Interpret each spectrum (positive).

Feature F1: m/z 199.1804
strong (>30%): 74.0970 [C4H12N+ loss of C7H11NO]
medium (5-30%): 72.0449 [C3H6NO+ loss of C8H17N] 83.0860 [C6H11+ loss of C5H12N2O] 100.0761 [C5H10NO+ loss of C6H13N] 199.1804 [C11H23N2O+ (precursor)]
weak (<5%): 55.0550 56.9256 69.0707 84.9603 96.9010 97.0649 117.1026
ID: Likely formula C11H22N2O ([M+H]+, ion C11H23N2O+). Estimated probability 0.96. RT = 100 s.
Chance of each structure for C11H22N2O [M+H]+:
- 20% 3-cyclohexyl-1,1-diethylurea, CCN(CC)C(=O)NC1CCCCC1
- 80% something else

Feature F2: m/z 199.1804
strong (>30%): 74.0970 [C4H12N+ loss of C7H11NO]
medium (5-30%): 72.0450 [C3H6NO+ loss of C8H17N] 83.0859 [C6H11+ loss of C5H12N2O] 100.0760 [C5H10NO+ loss of C6H13N] 199.1803 [C11H23N2O+ (precursor)]
weak (<5%): 55.0549 69.0700 84.9601 90.9106 120.9140 153.1023 197.0826
ID: Likely formula C11H22N2O ([M+H]+, ion C11H23N2O+). Likely class: Organic carbonic acids and derivatives. Estimated probability 0.96. RT = 105 s.
Chance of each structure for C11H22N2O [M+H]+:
- 20% 3-cyclohexyl-1,1-diethylurea, CCN(CC)C(=O)NC1CCCCC1
- 80% something else

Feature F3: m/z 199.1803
strong (>30%): 74.0970 [C4H12N+ loss of C7H11NO]
medium (5-30%): 72.0449 [C3H6NO+ loss of C8H17N] 83.0862 [C6H11+ loss of C5H12N2O] 100.0760 [C5H10NO+ loss of C6H13N] 199.1804 [C11H23N2O+ (precursor)]
weak (<5%): 55.0549 69.0702 117.1024 143.9052
ID: Likely formula C11H22N2O ([M+H]+, ion C11H23N2O+). Estimated probability 0.96. RT = 111 s.
Chance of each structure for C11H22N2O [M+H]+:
- 20% 3-cyclohexyl-1,1-diethylurea, CCN(CC)C(=O)NC1CCCCC1
- 80% something else

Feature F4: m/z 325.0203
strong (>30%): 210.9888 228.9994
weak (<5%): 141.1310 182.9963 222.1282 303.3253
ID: Unknown. RT = 114 s

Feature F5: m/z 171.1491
strong (>30%): 56.9655 72.0450 [C3H6NO+ loss of C6H13N] 89.0714 [C3H9N2O+ loss of C6H10] 161.0122 171.1492 [C9H19N2O+ (precursor)]
medium (5-30%): 55.0549 [C4H7+ loss of C5H12N2O] 72.0813 [C4H10N+ loss of C5H9NO] 83.0861 [C6H11+ loss of C3H8N2O] 86.0969 [C5H12N+ loss of C4H7NO] 98.0966 [C6H12N+ loss of C3H7NO] 143.0016
weak (<5%): 69.0705 70.9423 88.9530 97.0650 124.9913 125.0603 126.0917 139.0180 143.1173 153.0549 153.0741
ID: Likely formula C9H18N2O ([M+H]+, ion C9H19N2O+). Estimated probability 0.90. RT = 114 s.
Chance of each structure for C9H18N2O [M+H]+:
- 36% 3-Cyclohexyl-1,1-dimethylurea, CN(C)C(=O)NC1CCCCC1
- 64% something else

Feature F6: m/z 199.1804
strong (>30%): 74.0970 [C4H12N+ loss of C7H11NO] 100.0761 [C5H10NO+ loss of C6H13N]
medium (5-30%): 72.0449 [C3H6NO+ loss of C8H17N] 83.0861 [C6H11+ loss of C5H12N2O] 199.1802 [C11H23N2O+ (precursor)]
weak (<5%): 55.0551 70.0655 84.9601 117.1026
ID: Likely formula C11H22N2O ([M+H]+, ion C11H23N2O+). Estimated probability 0.96. RT = 116 s.
Chance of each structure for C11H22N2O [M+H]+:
- 20% 3-cyclohexyl-1,1-diethylurea, CCN(CC)C(=O)NC1CCCCC1
- 80% something else

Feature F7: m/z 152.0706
strong (>30%): 107.0494 [C7H7O+ loss of CH3NO] 134.0602 [C8H8NO+ loss of H2O] 152.0703 [C8H10NO2+ (precursor)]
medium (5-30%): 107.9597 110.0600 [C6H8NO+ loss of C2H2O]
weak (<5%): 96.0814 [C6H10N+ loss of C2O2] 128.9870
ID: Ion formula C8H10NO2+; adduct and structure open. Estimated probability 1.00. RT = 117 s.
Chance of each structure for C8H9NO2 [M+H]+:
- 21% Acetaminophen, CC(=O)Nc1ccc(O)cc1
- 6% Mandelamide, NC(=O)C(O)c1ccccc1
- 4% 4-Hydroxyphenylacetamide, NC(=O)Cc1ccc(O)cc1
- 69% something else

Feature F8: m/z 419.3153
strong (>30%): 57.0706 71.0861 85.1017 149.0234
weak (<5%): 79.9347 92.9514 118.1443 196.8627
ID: No confident match or formula. RT = 118 s

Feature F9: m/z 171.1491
strong (>30%): 72.0450 [C3H6NO+ loss of C6H13N] 89.0714 [C3H9N2O+ loss of C6H10] 171.1491 [C9H19N2O+ (precursor)]
medium (5-30%): 55.0548 [C4H7+ loss of C5H12N2O] 56.9655 72.0814 [C4H10N+ loss of C5H9NO] 83.0860 [C6H11+ loss of C3H8N2O]
weak (<5%): 69.0702 70.9423 79.0546 86.0969 [C5H12N+ loss of C4H7NO] 88.9525 98.0967 114.0914 125.0605 126.0915 [C7H12NO+ loss of C2H7N] 139.0178 143.0014 143.1180 153.0552 153.0739 161.0120
ID: Likely formula C9H18N2O ([M+H]+, ion C9H19N2O+). Estimated probability 0.94. RT = 119 s.
Chance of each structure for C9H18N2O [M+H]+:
- 38% 3-Cyclohexyl-1,1-dimethylurea, CN(C)C(=O)NC1CCCCC1
- 62% something else

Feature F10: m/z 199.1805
strong (>30%): 74.0970 [C4H12N+ loss of C7H11NO]
medium (5-30%): 72.0450 [C3H6NO+ loss of C8H17N] 83.0862 [C6H11+ loss of C5H12N2O] 100.0761 [C5H10NO+ loss of C6H13N] 199.1804 [C11H23N2O+ (precursor)]
weak (<5%): 55.0548 83.0909 84.9600 91.8915 107.0859 117.1022 181.0501 194.9441
ID: Likely formula C11H22N2O ([M+H]+, ion C11H23N2O+). Estimated probability 0.96. RT = 121 s.
Chance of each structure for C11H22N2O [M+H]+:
- 20% 3-cyclohexyl-1,1-diethylurea, CCN(CC)C(=O)NC1CCCCC1
- 80% something else

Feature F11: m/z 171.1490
strong (>30%): 72.0449 [C3H6NO+ loss of C6H13N] 89.0714 [C3H9N2O+ loss of C6H10] 171.1490 [C9H19N2O+ (precursor)]
medium (5-30%): 55.0548 [C4H7+ loss of C5H12N2O] 72.0813 [C4H10N+ loss of C5H9NO] 83.0860 [C6H11+ loss of C3H8N2O] 86.0969 [C5H12N+ loss of C4H7NO] 98.0966 [C6H12N+ loss of C3H7NO] 126.0914 [C7H12NO+ loss of C2H7N]
weak (<5%): 56.9653 69.0703 [C5H9+ loss of C4H10N2O] 70.9423 88.9524 97.0650 100.0757 111.0439 114.0914 143.1176 148.9768 153.0538 153.0747 161.0119
ID: Likely formula C9H18N2O ([M+H]+, ion C9H19N2O+). Estimated probability 0.94. RT = 125 s.
Chance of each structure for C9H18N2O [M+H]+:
- 38% 3-Cyclohexyl-1,1-dimethylurea, CN(C)C(=O)NC1CCCCC1
- 62% something else

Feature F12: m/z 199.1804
strong (>30%): 74.0969 [C4H12N+ loss of C7H11NO] 100.0760 [C5H10NO+ loss of C6H13N]
medium (5-30%): 72.0447 [C3H6NO+ loss of C8H17N] 83.0861 [C6H11+ loss of C5H12N2O] 199.1801 [C11H23N2O+ (precursor)]
weak (<5%): 55.0548 69.0701 81.0697 84.9599 104.9880 117.1026 181.0488
ID: Likely formula C11H22N2O ([M+H]+, ion C11H23N2O+). Estimated probability 0.96. RT = 127 s.
Chance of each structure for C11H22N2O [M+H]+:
- 20% 3-cyclohexyl-1,1-diethylurea, CCN(CC)C(=O)NC1CCCCC1
- 80% something else

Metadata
Organism or sample type: Botrytis cinerea
Mass spectrometer: Q Exactive HF
Treatment: monoculture
Method: native metabolomics, Q Exactive HF
Dataset: 20220712- Native metabolomics
